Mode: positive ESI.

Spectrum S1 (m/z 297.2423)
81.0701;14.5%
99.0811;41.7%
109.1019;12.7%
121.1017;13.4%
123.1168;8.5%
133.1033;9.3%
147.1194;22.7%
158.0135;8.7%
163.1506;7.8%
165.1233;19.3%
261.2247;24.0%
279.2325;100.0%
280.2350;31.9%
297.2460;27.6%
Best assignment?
Composition C18H33O3+; not identified further. Likely class: Fatty Acyls. It comes off at 491 s.
Peak formulas, by exact mass: 81.0701 = C6H9+; 99.0811 = C6H11O+ (C12H22O2 lost); 109.1019 = C8H13+ (C10H20O3 lost); 121.1017 = C9H13+ (C9H20O3 lost); 123.1168 = C9H15+ (C9H18O3 lost); 279.2325 = C18H31O2+ (H2O lost); 297.2460 = precursor

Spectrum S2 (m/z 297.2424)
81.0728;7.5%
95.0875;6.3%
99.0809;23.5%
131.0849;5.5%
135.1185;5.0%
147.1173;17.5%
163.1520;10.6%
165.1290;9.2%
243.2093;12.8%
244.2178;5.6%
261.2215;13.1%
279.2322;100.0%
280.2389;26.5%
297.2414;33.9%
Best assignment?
Ion C18H33O3+, likely [M+H]+ of C18H32O3; structure open. Likely class: Fatty Acyls. It comes off at 493 s.
Peak formulas, by exact mass: 99.0809 = C6H11O+ (C12H22O2 lost); 131.0849 = C10H11+ (C8H22O3 lost); 147.1173 = C11H15+ (C7H18O3 lost); 261.2215 = C18H29O+ (2 H2O lost); 279.2322 = C18H31O2+ (H2O lost); 297.2414 = precursor

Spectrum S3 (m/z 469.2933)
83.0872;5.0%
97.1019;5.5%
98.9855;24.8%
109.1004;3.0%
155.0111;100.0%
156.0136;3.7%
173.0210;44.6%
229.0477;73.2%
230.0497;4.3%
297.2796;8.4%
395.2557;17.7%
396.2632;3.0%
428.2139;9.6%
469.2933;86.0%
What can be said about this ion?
[M+H]+ of LPG O-16:1, C22H45O8P. It comes off at 496 s.
Peak formulas, by exact mass: 97.1019 = C7H13+; 155.0111 = C3H8O5P+; 173.0210 = C3H10O6P+; 229.0477 = C6H14O7P+; 297.2796 = C19H37O2+ (C3H9O6P lost); 395.2557 = C19H40O6P+ (C3H6O2 lost); 469.2933 = precursor

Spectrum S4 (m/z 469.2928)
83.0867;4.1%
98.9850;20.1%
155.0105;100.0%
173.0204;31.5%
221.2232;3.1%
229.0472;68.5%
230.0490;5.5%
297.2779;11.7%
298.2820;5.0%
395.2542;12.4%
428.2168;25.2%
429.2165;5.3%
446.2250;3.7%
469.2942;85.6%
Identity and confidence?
[M+H]+ of LPG O-16:1, C22H45O8P. It comes off at 497 s.
Peak formulas, by exact mass: 98.9850 = H4O4P+; 155.0105 = C3H8O5P+; 173.0204 = C3H10O6P+; 229.0472 = C6H14O7P+; 297.2779 = C19H37O2+ (C3H9O6P lost); 395.2542 = C19H40O6P+ (C3H6O2 lost); 469.2942 = precursor

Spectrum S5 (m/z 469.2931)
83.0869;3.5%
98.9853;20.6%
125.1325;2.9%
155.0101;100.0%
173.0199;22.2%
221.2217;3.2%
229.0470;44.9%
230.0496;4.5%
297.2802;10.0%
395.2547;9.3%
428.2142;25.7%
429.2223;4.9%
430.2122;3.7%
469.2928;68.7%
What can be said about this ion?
[M+H]+ of LPG O-16:1, C22H45O8P. It comes off at 498 s.
Peak formulas, by exact mass: 155.0101 = C3H8O5P+; 229.0470 = C6H14O7P+; 297.2802 = C19H37O2+ (C3H9O6P lost); 395.2547 = C19H40O6P+ (C3H6O2 lost); 469.2928 = precursor

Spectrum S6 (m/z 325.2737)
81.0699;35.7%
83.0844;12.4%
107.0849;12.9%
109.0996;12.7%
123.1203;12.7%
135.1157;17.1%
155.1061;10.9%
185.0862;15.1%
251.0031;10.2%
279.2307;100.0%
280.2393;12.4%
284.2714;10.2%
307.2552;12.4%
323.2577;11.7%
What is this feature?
Composition C20H37O3+; not identified further. It comes off at 503 s.
Peak formulas, by exact mass: 81.0699 = C6H9+; 107.0849 = C8H11+; 155.1061 = C9H15O2+ (C11H22O lost); 279.2307 = C18H31O2+ (C2H6O lost)

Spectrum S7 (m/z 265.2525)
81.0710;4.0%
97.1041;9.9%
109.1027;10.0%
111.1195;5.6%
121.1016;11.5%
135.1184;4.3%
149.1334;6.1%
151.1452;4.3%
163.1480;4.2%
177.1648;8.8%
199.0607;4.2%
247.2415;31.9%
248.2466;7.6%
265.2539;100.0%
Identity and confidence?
Composition C18H33O+; not identified further. It comes off at 510 s.
Peak formulas, by exact mass: 121.1016 = C9H13+ (C9H20O lost); 149.1334 = C11H17+ (C7H16O lost); 163.1480 = C12H19+ (C6H14O lost); 177.1648 = C13H21+ (C5H12O lost); 247.2415 = C18H31+ (H2O lost); 265.2539 = precursor

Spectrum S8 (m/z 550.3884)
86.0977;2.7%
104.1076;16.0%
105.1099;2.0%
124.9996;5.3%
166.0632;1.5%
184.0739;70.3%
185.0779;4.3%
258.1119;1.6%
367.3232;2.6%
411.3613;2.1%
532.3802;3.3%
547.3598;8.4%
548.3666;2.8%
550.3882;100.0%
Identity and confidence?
[M+H]+ of LPC 20:1, C28H56NO7P (rule-based lipid annotation). It comes off at 519 s.
Peak formulas, by exact mass: 104.1076 = C5H14NO+; 124.9996 = C2H6O4P+; 184.0739 = C5H15NO4P+; 550.3882 = precursor

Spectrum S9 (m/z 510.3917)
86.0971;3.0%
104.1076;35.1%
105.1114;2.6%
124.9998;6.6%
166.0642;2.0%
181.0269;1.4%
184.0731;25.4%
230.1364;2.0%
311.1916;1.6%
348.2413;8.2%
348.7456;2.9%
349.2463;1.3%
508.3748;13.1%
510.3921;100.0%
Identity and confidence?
Tentative: LPC O-18:0 (C26H56NO6P, [M+H]+). Belongs to ether lysophosphatidylcholine. It comes off at 524 s.
Peak formulas, by exact mass: 86.0971 = C5H12N+; 104.1076 = C5H14NO+; 124.9998 = C2H6O4P+; 184.0731 = C5H15NO4P+; 510.3921 = precursor

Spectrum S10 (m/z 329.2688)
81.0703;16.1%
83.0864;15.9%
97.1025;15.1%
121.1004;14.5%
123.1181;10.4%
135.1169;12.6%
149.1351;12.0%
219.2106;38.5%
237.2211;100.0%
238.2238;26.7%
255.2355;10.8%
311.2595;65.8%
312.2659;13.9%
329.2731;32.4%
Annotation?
Composition C19H37O4+; not identified further. It comes off at 531 s.
Peak formulas, by exact mass: 81.0703 = C6H9+; 83.0864 = C6H11+; 121.1004 = C9H13+; 135.1169 = C10H15+ (C9H22O4 lost); 219.2106 = C16H27+ (C3H10O4 lost); 237.2211 = C16H29O+ (C3H8O3 lost); 311.2595 = C19H35O3+ (H2O lost)

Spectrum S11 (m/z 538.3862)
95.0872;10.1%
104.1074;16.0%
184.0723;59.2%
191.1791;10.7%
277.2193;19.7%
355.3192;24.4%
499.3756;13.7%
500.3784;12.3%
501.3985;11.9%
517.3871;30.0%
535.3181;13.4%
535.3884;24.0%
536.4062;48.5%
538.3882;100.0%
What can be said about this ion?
Level 3: LPC 19:0 | C27H56NO7P | [M+H]+. It comes off at 539 s.
Peak formulas, by exact mass: 104.1074 = C5H14NO+; 184.0723 = C9H12O4+•; 191.1791 = C14H23+; 355.3192 = C22H43O3+ (C5H14NO4P lost); 499.3756 = C25H56O7P+ (C2HN lost); 538.3882 = precursor

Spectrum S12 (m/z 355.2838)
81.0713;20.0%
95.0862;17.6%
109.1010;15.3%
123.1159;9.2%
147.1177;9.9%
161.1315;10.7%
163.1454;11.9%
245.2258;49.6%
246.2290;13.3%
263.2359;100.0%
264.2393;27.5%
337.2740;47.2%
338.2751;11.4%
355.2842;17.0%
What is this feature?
C21H38O4, seen as [M+H]+: MG 18:2. (monoacylglycerol). It comes off at 542 s.
Peak formulas, by exact mass: 95.0862 = C7H11+; 109.1010 = C8H13+; 147.1177 = C11H15+; 245.2258 = C18H29+ (C3H10O4 lost); 263.2359 = C18H31O+ (C3H8O3 lost); 337.2740 = C21H37O3+ (H2O lost); 355.2842 = precursor

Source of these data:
Organism or sample type: Mus musculus
Instrument: maXis
Preparation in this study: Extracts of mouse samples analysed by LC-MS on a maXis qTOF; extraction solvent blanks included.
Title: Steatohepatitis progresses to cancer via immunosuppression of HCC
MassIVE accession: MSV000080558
